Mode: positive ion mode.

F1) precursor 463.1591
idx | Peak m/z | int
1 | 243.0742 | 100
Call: Composition C22H24N4NaO6+; not identified further. Another ion of the same compound would help confirm this. RT = 1.5 min Energy setting: 30.
Annotated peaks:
m/z 243.0742 C11H12N2NaO3+

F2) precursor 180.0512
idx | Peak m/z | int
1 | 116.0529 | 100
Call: Likely formula C6H13NOS2 ([M+H]+, ion C6H14NOS2+). RT = 1.5 min Energy setting: 30.
Annotated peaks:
m/z 116.0529 C5H10NS+ (CH4OS lost)

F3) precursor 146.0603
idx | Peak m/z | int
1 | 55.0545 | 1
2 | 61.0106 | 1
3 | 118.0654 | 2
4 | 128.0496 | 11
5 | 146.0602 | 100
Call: Composition C9H8NO+; not identified further. RT = 1.5 min Energy setting: 30.
Annotated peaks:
m/z 146.0602 C9H8NO+ precursor
m/z 128.0496 C9H6N+ (H2O lost)
m/z 118.0654 C8H8N+ (CO lost)

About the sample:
Species: Arabidopsis thaliana
MS platform: Thermo Q Exactive HF hybrid Orbitrap
Material: plant tissue
Method: HILIC amide, positive mode
Title: Arabidopsis Nit1 knockout metabolomics
